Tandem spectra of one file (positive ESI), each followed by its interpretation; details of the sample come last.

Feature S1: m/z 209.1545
81.071;0.10 <C6H9+ loss of C7H12O2>
83.050;0.10 <C5H7O+ loss of C8H14O>
93.070;0.09 <C7H9+ loss of C6H12O2>
95.086;0.13 <C7H11+ loss of C6H10O2>
107.086;0.10 <C8H11+ loss of C5H10O2>
109.102;0.07 <C8H13+ loss of C5H8O2>
121.101;0.07 <C9H13+ loss of C4H8O2>
135.117;0.09 <C10H15+ loss of C3H6O2>
149.096;0.09 <C10H13O+ loss of C3H8O>
149.133;0.09 <C11H17+ loss of C2H4O2>
173.133;0.07 <C13H17+ loss of 2 H2O>
181.101;0.08
191.143;0.07 <C13H19O+ loss of H2O>
209.154;1.00 <C13H21O2+ (precursor)>
Call: The ion is C13H21O2+. Retention 9.8 min.

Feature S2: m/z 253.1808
81.070;0.29 <C6H9+ loss of C9H16O3>
95.086;0.37 <C7H11+ loss of C8H14O3>
109.102;0.27 <C8H13+ loss of C7H12O3>
119.086;0.35 <C9H11+ loss of C6H14O3>
121.101;0.23 <C9H13+ loss of C6H12O3>
133.101;0.25 <C10H13+ loss of C5H12O3>
137.096;0.25 <C9H13O+ loss of C6H12O2>
141.055;0.31
175.148;0.59 <C13H19+ loss of C2H6O3>
193.159;0.29 <C13H21O+ loss of C2H4O2>
197.117;0.92 <C11H17O3+ loss of C4H8>
203.143;0.27 <C14H19O+ loss of CH6O2>
221.154;1.00 <C14H21O2+ loss of CH4O>
253.180;0.73 <C15H25O3+ (precursor)>
Call: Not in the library, but it fragments like Methyl jasmonate (CCC=CCC1C(=O)CCC1CC(=O)OC) offset by +28.0313 = +C2H4. 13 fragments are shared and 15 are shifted. So [M+H]+ of C15H24O3. The scaffold is a hypothesis. Retention 9.8 min.

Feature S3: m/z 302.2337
81.070;0.13 <C6H9+>
95.086;0.16 <C7H11+>
107.086;0.11 <C8H11+ loss of C8H21NO4>
109.102;0.10 <C8H13+ loss of C8H19NO4>
173.133;0.24 <C13H17+ loss of C3H15NO4>
191.143;0.14 <C13H19O+ loss of C3H13NO3>
223.169;0.13 <C14H23O2+ loss of C2H9NO2>
225.185;0.39 <C14H25O2+ loss of C2H7NO2>
241.122;0.13
243.138;0.15
253.180;1.00 <C15H25O3+ loss of CH7NO>
254.183;0.16
271.096;0.87
272.100;0.12
Call: Ion C16H32NO4+, likely [M+NH4]+ of C16H28O4; structure open. Retention 9.5 min.

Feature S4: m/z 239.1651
81.070;0.24 <C6H9+ loss of C8H14O3>
95.086;0.27 <C7H11+ loss of C7H12O3>
121.101;0.18 <C9H13+ loss of C5H10O3>
123.081;0.30 <C8H11O+ loss of C6H12O2>
133.101;0.23 <C10H13+ loss of C4H10O3>
147.117;0.22 <C11H15+ loss of C3H8O3>
161.133;0.21 <C12H17+ loss of C2H6O3>
179.143;0.33 <C12H19O+ loss of C2H4O2>
207.138;0.34 <C13H19O2+ loss of CH4O>
211.112;0.23
221.154;1.00 <C14H21O2+ loss of H2O>
237.128;0.19
237.185;0.20
239.164;0.83 <C14H23O3+ (precursor)>
Call: The ion is C14H23O3+. Retention 9.6 min.

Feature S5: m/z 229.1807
57.034;0.36 <C3H5O+ loss of C10H20O2>
81.070;0.32 <C6H9+ loss of C7H16O3>
95.086;0.59 <C7H11+ loss of C6H14O3>
97.102;0.17 <C7H13+ loss of C6H12O3>
107.086;0.19 <C8H11+ loss of C5H14O3>
109.102;0.28 <C8H13+ loss of C5H12O3>
133.101;0.17 <C10H13+ loss of C3H12O3>
151.148;0.38 <C11H19+ loss of C2H6O3>
161.132;0.47 <C12H17+ loss of CH8O3>
169.101;0.17
169.159;0.18 <C11H21O+ loss of C2H4O2>
171.117;0.20
197.154;0.26 <C12H21O2+ loss of CH4O>
215.164;1.00 <C12H23O3+ loss of CH2>
Call: Ion C13H25O3+, likely [M+H]+ of C13H24O3; structure open. Likely class: Fatty Acyls. Retention 9.8 min.

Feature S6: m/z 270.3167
57.071;0.01 <C4H9+>
111.045;0.01
139.076;0.01
153.091;0.01
186.222;0.05 <C12H28N+ loss of C6H12>
187.225;0.01
221.153;0.01
237.148;0.01
270.315;1.00 <C18H40N+ (precursor)>
Call: The ion is C18H40N+. Likely class: Organonitrogen compounds. Retention 9.5 min.

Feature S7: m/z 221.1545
81.070;0.14 <C6H9+ loss of C8H12O2>
95.086;0.16 <C7H11+ loss of C7H10O2>
107.086;0.15 <C8H11+ loss of C6H10O2>
119.086;0.27 <C9H11+ loss of C5H10O2>
133.101;0.25 <C10H13+ loss of C4H8O2>
147.117;0.22 <C11H15+ loss of C3H6O2>
159.117;0.20 <C12H15+ loss of C2H6O2>
161.096;0.25 <C11H13O+ loss of C3H8O>
161.132;0.26 <C12H17+ loss of C2H4O2>
175.148;0.29 <C13H19+ loss of CH2O2>
193.159;0.26 <C13H21O+ loss of CO>
203.143;0.25 <C14H19O+ loss of H2O>
219.138;0.24
221.154;1.00 <C14H21O2+ (precursor)>
Call: The ion is C14H21O2+. Retention 9.7 min.

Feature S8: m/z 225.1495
81.071;0.14 <C6H9+ loss of C7H12O3>
93.070;0.07 <C7H9+ loss of C6H12O3>
95.086;0.16 <C7H11+ loss of C6H10O3>
107.086;0.08 <C8H11+ loss of C5H10O3>
109.065;0.07 <C7H9O+ loss of C6H12O2>
109.102;0.09 <C8H13+ loss of C5H8O3>
133.101;0.10 <C10H13+ loss of C3H8O3>
147.117;0.10 <C11H15+ loss of C2H6O3>
179.143;0.09 <C12H19O+ loss of CH2O2>
193.123;0.07 <C12H17O2+ loss of CH4O>
197.154;1.00 <C12H21O2+ loss of CO>
198.157;0.11
223.148;0.08
225.149;0.36 <C13H21O3+ (precursor)>
Call: The ion is C13H21O3+. Retention 9.5 min.

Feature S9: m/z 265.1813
81.071;0.38 <C6H9+ loss of C10H16O3>
93.070;0.26 <C7H9+ loss of C9H16O3>
95.086;0.40 <C7H11+ loss of C9H14O3>
107.086;0.24 <C8H11+ loss of C8H14O3>
109.102;0.29 <C8H13+ loss of C8H12O3>
121.101;0.23 <C9H13+ loss of C7H12O3>
123.081;0.36 <C8H11O+ loss of C8H14O2>
133.101;0.27 <C10H13+ loss of C6H12O3>
135.117;0.22 <C10H15+ loss of C6H10O3>
207.101;0.25 <C12H15O3+ loss of C4H10>
233.154;0.42 <C15H21O2+ loss of CH4O>
235.109;0.20
263.164;0.27
265.179;1.00 <C16H25O3+ (precursor)>
Call: The ion is C16H25O3+. Retention 9.8 min.

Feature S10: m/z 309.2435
71.086;0.74 <C5H11+>
81.071;0.35 <C6H9+>
93.070;0.31 <C7H9+>
95.086;0.33 <C7H11+>
99.081;0.72 <C6H11O+>
107.086;0.28 <C8H11+>
119.086;0.33 <C9H11+ loss of C10H22O3>
121.101;0.29 <C9H13+ loss of C10H20O3>
151.112;0.50 <C10H15O+ loss of C9H18O2>
161.132;0.28 <C12H17+ loss of C7H16O3>
163.112;0.28 <C11H15O+ loss of C8H18O2>
179.143;0.31 <C12H19O+ loss of C7H14O2>
277.216;1.00 <C18H29O2+ loss of CH4O>
309.242;0.42 <C19H33O3+ (precursor)>
Call: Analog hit: FA 18:3;O | [M+H]+ | delta +14.0157 | +CH2. (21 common, 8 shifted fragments) That gives C19H32O3 ([M+H]+). The formula is firmer than the structure. Retention 9.8 min.

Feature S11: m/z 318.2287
81.071;0.17 <C6H9+>
95.086;0.28 <C7H11+>
109.102;0.16 <C8H13+>
121.101;0.16 <C9H13+ loss of C7H19NO5>
173.133;0.81 <C13H17+ loss of C3H15NO5>
175.148;0.17 <C13H19+ loss of C3H13NO5>
191.143;0.65 <C13H19O+ loss of C3H13NO4>
193.159;0.22 <C13H21O+ loss of C3H11NO4>
223.169;1.00 <C14H23O2+ loss of C2H9NO3>
237.149;0.33 <C14H21O3+ loss of C2H11NO2>
257.154;0.22
269.175;0.45 <C15H25O4+ loss of CH7NO>
271.154;0.17
316.321;0.70
Call: Ion C16H32NO5+, likely [M+NH4]+ of C16H28O5; structure open. Retention 9.5 min.

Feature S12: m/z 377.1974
81.070;0.25 <C6H9+>
91.055;0.33 <C7H7+>
95.086;0.28 <C7H11+>
107.086;0.30 <C8H11+>
109.102;0.26 <C8H13+>
121.102;0.27 <C9H13+>
257.154;0.26 <C17H21O2+ loss of C4H8O4>
285.148;0.34 <C18H21O3+ loss of C3H8O3>
299.164;0.31 <C19H23O3+ loss of C2H6O3>
317.174;0.35 <C19H25O4+ loss of C2H4O2>
327.160;0.32 <C20H23O4+ loss of CH6O2>
345.169;0.46 <C20H25O5+ loss of CH4O>
359.185;0.25 <C21H27O5+ loss of H2O>
377.195;1.00 <C21H29O6+ (precursor)>
Call: Ion C21H29O6+, likely [M+H]+ of C21H28O6; structure open. Retention 9.5 min.

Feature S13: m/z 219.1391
119.086;0.19 <C9H11+ loss of C5H8O2>
131.086;0.20 <C10H11+ loss of C4H8O2>
133.101;0.19 <C10H13+ loss of C4H6O2>
145.101;0.25 <C11H13+ loss of C3H6O2>
157.101;0.18 <C12H13+ loss of C2H6O2>
159.081;0.21 <C11H11O+ loss of C3H8O>
159.117;0.37 <C12H15+ loss of C2H4O2>
161.133;0.20 <C12H17+ loss of C2H2O2>
173.133;0.28 <C13H17+ loss of CH2O2>
191.143;0.30 <C13H19O+ loss of CO>
201.128;0.17 <C14H17O+ loss of H2O>
217.123;0.31
217.195;0.22
219.138;1.00 <C14H19O2+ (precursor)>
Call: The ion is C14H19O2+. Retention 9.5 min.

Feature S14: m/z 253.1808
81.071;0.18 <C6H9+ loss of C9H16O3>
95.086;0.20 <C7H11+ loss of C8H14O3>
119.086;0.20 <C9H11+ loss of C6H14O3>
123.044;0.63 <C7H7O2+ loss of C8H18O>
133.101;0.17 <C10H13+ loss of C5H12O3>
161.133;0.33 <C12H17+ loss of C3H8O3>
175.148;0.18 <C13H19+ loss of C2H6O3>
189.128;0.21 <C13H17O+ loss of C2H8O2>
193.159;0.25 <C13H21O+ loss of C2H4O2>
203.143;0.26 <C14H19O+ loss of CH6O2>
221.154;0.58 <C14H21O2+ loss of CH4O>
235.133;0.33
235.169;0.25 <C15H23O2+ loss of H2O>
253.180;1.00 <C15H25O3+ (precursor)>
Call: The ion is C15H25O3+. Retention 9.7 min.

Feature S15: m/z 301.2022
81.070;0.29 <C6H9+>
88.076;0.25
95.086;0.35 <C7H11+>
107.086;0.18 <C8H11+ loss of C8H18O5>
109.102;0.18 <C8H13+ loss of C8H16O5>
131.086;0.17 <C10H11+ loss of C6H18O5>
147.117;0.14 <C11H15+ loss of C5H14O5>
149.133;0.16 <C11H17+ loss of C5H12O5>
173.133;1.00 <C13H17+ loss of C3H12O5>
191.143;0.92 <C13H19O+ loss of C3H10O4>
223.169;0.59 <C14H23O2+ loss of C2H6O3>
241.122;0.27
243.138;0.17
256.263;0.41
Call: Ion C16H29O5+, likely [M+H]+ of C16H28O5; structure open. Retention 9.5 min.

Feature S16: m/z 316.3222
57.071;0.03 <C4H9+>
70.066;0.02
71.086;0.02 <C5H11+>
79.078;0.01
79.081;0.01
85.102;0.01 <C6H13+>
88.076;0.07
106.087;0.16
107.090;0.01
298.310;0.01 <C19H40NO+ loss of H2O>
316.321;1.00 <C19H42NO2+ (precursor)>
Call: The ion is C19H42NO2+. Retention 9.8 min.

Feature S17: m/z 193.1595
81.070;0.10 <C6H9+ loss of C7H12O>
93.070;0.12 <C7H9+ loss of C6H12O>
95.086;0.16 <C7H11+ loss of C6H10O>
105.070;0.10 <C8H9+ loss of C5H12O>
107.086;0.11 <C8H11+ loss of C5H10O>
109.102;0.12 <C8H13+ loss of C5H8O>
119.086;0.17 <C9H11+ loss of C4H10O>
121.101;0.11 <C9H13+ loss of C4H8O>
133.101;0.25 <C10H13+ loss of C3H8O>
135.117;0.12 <C10H15+ loss of C3H6O>
147.117;0.14 <C11H15+ loss of C2H6O>
149.133;0.14 <C11H17+ loss of C2H4O>
175.148;0.48 <C13H19+ loss of H2O>
193.159;1.00 <C13H21O+ (precursor)>
Call: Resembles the [M+H-2H2O]+ spectrum of 12-Hydroxy lauric acid (O=C(O)CCCCCCCCCCCO, m/z 181.1587); the precursor differs by +C. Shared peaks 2, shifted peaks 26. That gives C13H21O+. The scaffold is a hypothesis. Retention 9.8 min.

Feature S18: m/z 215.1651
57.034;0.74 <C3H5O+ loss of C9H18O2>
81.070;0.45 <C6H9+ loss of C6H14O3>
95.086;1.00 <C7H11+ loss of C5H12O3>
107.086;0.41 <C8H11+ loss of C4H12O3>
109.102;0.40 <C8H13+ loss of C4H10O3>
119.086;0.31 <C9H11+ loss of C3H12O3>
151.148;0.48 <C11H19+ loss of CH2O2 + H2O>
157.101;0.34
161.132;0.67 <C12H17+ loss of 3 H2O>
171.117;0.38
187.112;0.37
213.127;0.36
213.164;0.33
215.164;0.92 <C12H23O3+ (precursor)>
Call: The ion is C12H23O3+. Retention 9.8 min.

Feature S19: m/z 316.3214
57.071;0.06 <C4H9+>
70.066;0.03
71.086;0.05 <C5H11+>
74.061;0.02
79.078;0.01
85.102;0.04 <C6H13+>
88.076;0.10
106.087;0.24
107.090;0.01
134.081;0.02
255.138;0.01
256.263;0.02 <C16H34NO+ loss of C3H8O>
285.148;0.01
316.321;1.00 <C19H42NO2+ (precursor)>
Call: The ion is C19H42NO2+. Retention 9.6 min.

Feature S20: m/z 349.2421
55.055;0.31 <C4H7+>
69.071;0.62 <C5H9+>
79.022;0.50 <C2H7OS+>
81.070;0.40 <C6H9+>
83.086;0.48 <C6H11+>
95.086;0.55 <C7H11+>
97.102;0.88 <C7H13+>
109.102;0.53 <C8H13+>
111.117;0.31 <C8H15+>
217.195;0.68 <C16H25+ loss of C2H12O4S>
235.206;0.66 <C16H27O+ loss of C2H10O3S>
285.242;0.45 <C17H33O3+ loss of CH4OS>
331.230;0.33 <C18H35O3S+ loss of H2O>
349.240;1.00 <C18H37O4S+ (precursor)>
Call: Formula only (level 4): C18H36O4S, [M+H]+. Retention 9.5 min.

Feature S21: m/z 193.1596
93.070;0.09 <C7H9+ loss of C6H12O>
95.086;0.13 <C7H11+ loss of C6H10O>
105.070;0.09 <C8H9+ loss of C5H12O>
107.086;0.12 <C8H11+ loss of C5H10O>
119.086;0.13 <C9H11+ loss of C4H10O>
121.101;0.21 <C9H13+ loss of C4H8O>
123.081;0.16 <C8H11O+ loss of C5H10>
133.101;0.28 <C10H13+ loss of C3H8O>
135.117;0.24 <C10H15+ loss of C3H6O>
137.096;0.23 <C9H13O+ loss of C4H8>
147.117;0.11 <C11H15+ loss of C2H6O>
175.148;0.33 <C13H19+ loss of H2O>
191.179;0.10
193.159;1.00 <C13H21O+ (precursor)>
Call: The ion is C13H21O+. Retention 9.5 min.

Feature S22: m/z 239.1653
95.086;0.13 <C7H11+ loss of C7H12O3>
109.102;0.09 <C8H13+ loss of C6H10O3>
119.086;0.10 <C9H11+ loss of C5H12O3>
137.096;0.09 <C9H13O+ loss of C5H10O2>
147.117;0.08 <C11H15+ loss of C3H8O3>
155.107;0.11 <C9H15O2+ loss of C5H8O>
161.132;0.09 <C12H17+ loss of C2H6O3>
165.127;1.00 <C11H17O+ loss of C3H6O2>
166.131;0.12
179.143;0.29 <C12H19O+ loss of C2H4O2>
193.159;0.09 <C13H21O+ loss of CH2O2>
207.138;0.16 <C13H19O2+ loss of CH4O>
221.154;0.14 <C14H21O2+ loss of H2O>
239.164;0.20 <C14H23O3+ (precursor)>
Call: The ion is C14H23O3+. Retention 9.5 min.

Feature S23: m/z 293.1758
81.071;0.21 <C6H9+>
93.070;0.15 <C7H9+>
95.086;0.23 <C7H11+ loss of C10H14O4>
107.086;0.16 <C8H11+ loss of C9H14O4>
109.102;0.15 <C8H13+ loss of C9H12O4>
119.086;0.16 <C9H11+ loss of C8H14O4>
121.102;0.16 <C9H13+ loss of C8H12O4>
133.101;0.18 <C10H13+ loss of C7H12O4>
145.101;0.14 <C11H13+ loss of C6H12O4>
265.180;0.52 <C16H25O3+ loss of CO>
273.185;0.21
275.164;0.14 <C17H23O3+ loss of H2O>
291.195;0.29
293.174;1.00 <C17H25O4+ (precursor)>
Call: The ion is C17H25O4+. Retention 9.7 min.

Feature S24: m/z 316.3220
57.071;0.04 <C4H9+>
70.066;0.02
71.086;0.03 <C5H11+>
79.079;0.01
79.081;0.01
85.102;0.02 <C6H13+>
88.076;0.07
106.087;0.18
107.090;0.01
235.133;0.01
253.144;0.01
255.160;0.01
298.310;0.01
316.321;1.00 <C19H42NO2+ (precursor)>
Call: The ion is C19H42NO2+. Retention 9.7 min.

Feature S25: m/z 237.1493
81.071;0.17 <C6H9+ loss of C8H12O3>
83.050;0.15 <C5H7O+ loss of C9H14O2>
93.070;0.15 <C7H9+ loss of C7H12O3>
95.050;0.17 <C6H7O+ loss of C8H14O2>
95.086;0.27 <C7H11+ loss of C7H10O3>
97.065;0.19 <C6H9O+ loss of C8H12O2>
107.086;0.20 <C8H11+ loss of C6H10O3>
125.060;0.34 <C7H9O2+ loss of C7H12O>
149.133;0.15 <C11H17+ loss of C3H4O3>
167.143;0.54 <C11H19O+ loss of C3H2O2>
201.127;0.19 <C14H17O+ loss of 2 H2O>
219.138;0.23 <C14H19O2+ loss of H2O>
235.169;0.17
237.149;1.00 <C14H21O3+ (precursor)>
Call: The ion is C14H21O3+. Retention 9.7 min.

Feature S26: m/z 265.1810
81.070;0.33 <C6H9+ loss of C10H16O3>
93.070;0.20 <C7H9+ loss of C9H16O3>
95.086;0.36 <C7H11+ loss of C9H14O3>
107.086;0.19 <C8H11+ loss of C8H14O3>
109.102;0.25 <C8H13+ loss of C8H12O3>
111.044;0.29 <C6H7O2+ loss of C10H18O>
119.086;0.19 <C9H11+ loss of C7H14O3>
121.101;0.25 <C9H13+ loss of C7H12O3>
123.081;0.19 <C8H11O+ loss of C8H14O2>
133.101;0.21 <C10H13+ loss of C6H12O3>
233.154;0.19 <C15H21O2+ loss of CH4O>
263.164;0.25
263.256;0.24
265.180;1.00 <C16H25O3+ (precursor)>
Call: The ion is C16H25O3+. Retention 9.6 min.

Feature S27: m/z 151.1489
57.071;0.08 <C4H9+ loss of C7H10>
67.055;0.12 <C5H7+ loss of C6H12>
81.071;0.28 <C6H9+ loss of C5H10>
93.070;0.08 <C7H9+ loss of C4H10>
95.086;1.00 <C7H11+ loss of C4H8>
96.089;0.07
107.013;0.08
107.086;0.09 <C8H11+ loss of C3H8>
109.102;0.86 <C8H13+ loss of C3H6>
110.105;0.07
122.036;0.10
123.117;0.07 <C9H15+ loss of C2H4>
149.133;0.08
151.148;0.65 <C11H19+ (precursor)>
Call: The ion is C11H19+. Retention 9.5 min.

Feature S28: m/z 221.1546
81.071;0.11 <C6H9+ loss of C8H12O2>
95.086;0.15 <C7H11+ loss of C7H10O2>
119.086;0.15 <C9H11+ loss of C5H10O2>
123.081;0.24 <C8H11O+ loss of C6H10O>
133.101;0.13 <C10H13+ loss of C4H8O2>
147.117;0.11 <C11H15+ loss of C3H6O2>
159.117;0.11 <C12H15+ loss of C2H6O2>
161.096;0.11 <C11H13O+ loss of C3H8O>
161.133;0.12 <C12H17+ loss of C2H4O2>
175.148;0.29 <C13H19+ loss of CH2O2>
185.133;0.21 <C14H17+ loss of 2 H2O>
193.159;0.12 <C13H21O+ loss of CO>
203.143;0.23 <C14H19O+ loss of H2O>
221.154;1.00 <C14H21O2+ (precursor)>
Call: The ion is C14H21O2+. Retention 9.6 min.

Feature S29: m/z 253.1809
57.034;0.08 <C3H5O+ loss of C12H20O2>
81.071;0.11 <C6H9+ loss of C9H16O3>
95.086;0.14 <C7H11+ loss of C8H14O3>
107.086;0.07 <C8H11+ loss of C7H14O3>
109.102;0.07 <C8H13+ loss of C7H12O3>
119.086;0.06 <C9H11+ loss of C6H14O3>
133.101;0.07 <C10H13+ loss of C5H12O3>
135.117;0.08 <C10H15+ loss of C5H10O3>
149.133;0.07 <C11H17+ loss of C4H8O3>
175.148;0.07 <C13H19+ loss of C2H6O3>
189.164;0.10 <C14H21+ loss of CH2O2 + H2O>
221.154;0.30 <C14H21O2+ loss of CH4O>
225.185;0.31 <C14H25O2+ loss of CO>
253.180;1.00 <C15H25O3+ (precursor)>
Call: The ion is C15H25O3+. Retention 9.5 min.

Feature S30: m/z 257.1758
81.071;0.15 <C6H9+ loss of C8H16O4>
95.086;0.22 <C7H11+ loss of C7H14O4>
109.102;0.14 <C8H13+ loss of C6H12O4>
119.086;0.21 <C9H11+ loss of C5H14O4>
133.101;0.13 <C10H13+ loss of C4H12O4>
137.096;0.15 <C9H13O+ loss of C5H12O3>
163.148;0.16 <C12H19+ loss of C2H6O4>
175.148;0.51 <C13H19+ loss of CH6O4>
185.133;0.15 <C14H17+ loss of H8O4>
193.159;0.27 <C13H21O+ loss of CH2O2 + H2O>
203.143;0.14 <C14H19O+ loss of 3 H2O>
221.154;0.24 <C14H21O2+ loss of 2 H2O>
239.164;0.19 <C14H23O3+ loss of H2O>
257.175;1.00 <C14H25O4+ (precursor)>
Call: The ion is C14H25O4+. Likely class: Fatty Acyls. Retention 9.8 min.

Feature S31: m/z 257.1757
95.086;0.19 <C7H11+ loss of C7H14O4>
119.086;0.19 <C9H11+ loss of C5H14O4>
145.101;0.20 <C11H13+ loss of C3H12O4>
157.101;0.21 <C12H13+ loss of C2H12O4>
169.101;0.20 <C13H13+ loss of CH12O4>
171.117;0.21 <C13H15+ loss of CH10O4>
183.117;0.21
185.133;0.30 <C14H17+ loss of H8O4>
197.096;0.24
197.133;0.38
199.112;0.25
199.148;0.18
221.154;1.00 <C14H21O2+ loss of 2 H2O>
239.164;0.28 <C14H23O3+ loss of H2O>
Call: The ion is C14H25O4+. Retention 9.6 min.

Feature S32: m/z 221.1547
81.070;0.12 <C6H9+ loss of C8H12O2>
95.086;0.14 <C7H11+ loss of C7H10O2>
107.086;0.12 <C8H11+ loss of C6H10O2>
111.044;0.16 <C6H7O2+ loss of C8H14>
119.086;0.15 <C9H11+ loss of C5H10O2>
133.101;0.18 <C10H13+ loss of C4H8O2>
147.117;0.12 <C11H15+ loss of C3H6O2>
159.117;0.13 <C12H15+ loss of C2H6O2>
161.096;0.14 <C11H13O+ loss of C3H8O>
161.133;0.26 <C12H17+ loss of C2H4O2>
173.133;0.14 <C13H17+ loss of CH4O2>
175.148;0.21 <C13H19+ loss of CH2O2>
219.138;0.18
221.154;1.00 <C14H21O2+ (precursor)>
Call: The ion is C14H21O2+. May be an in-source fragment of S29. Retention 9.5 min.

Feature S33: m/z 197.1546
55.055;0.22 <C4H7+ loss of C8H14O2>
67.055;0.31 <C5H7+ loss of C7H14O2>
69.071;0.35 <C5H9+ loss of C7H12O2>
81.070;0.54 <C6H9+ loss of C6H12O2>
83.050;0.30 <C5H7O+ loss of C7H14O>
95.050;0.27 <C6H7O+ loss of C6H14O>
95.086;0.59 <C7H11+ loss of C5H10O2>
109.065;0.28 <C7H9O+ loss of C5H12O>
109.102;0.36 <C8H13+ loss of C4H8O2>
121.101;0.22 <C9H13+ loss of C3H8O2>
123.081;0.24 <C8H11O+ loss of C4H10O>
179.143;0.37 <C12H19O+ loss of H2O>
195.117;0.22
197.154;1.00 <C12H21O2+ (precursor)>
Call: The ion is C12H21O2+. Retention 9.5 min.

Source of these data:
Listed for the study as a whole: Synechococcus, environmental samples
MS platform: Q Exactive HF-X
Study design: Interlaboratory comparison of LC-MS analysis of marine dissolved organic matter and algal extracts. Runs are replicate injections of DOM samples and blanks from one lab in positive mode.
Preparation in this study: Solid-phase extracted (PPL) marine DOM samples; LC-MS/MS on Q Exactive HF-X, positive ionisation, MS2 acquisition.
Method: positive mode, MS2, Q Exactive HF-X
Dataset: DOM Interlab-LCMS 2021 - lab 18
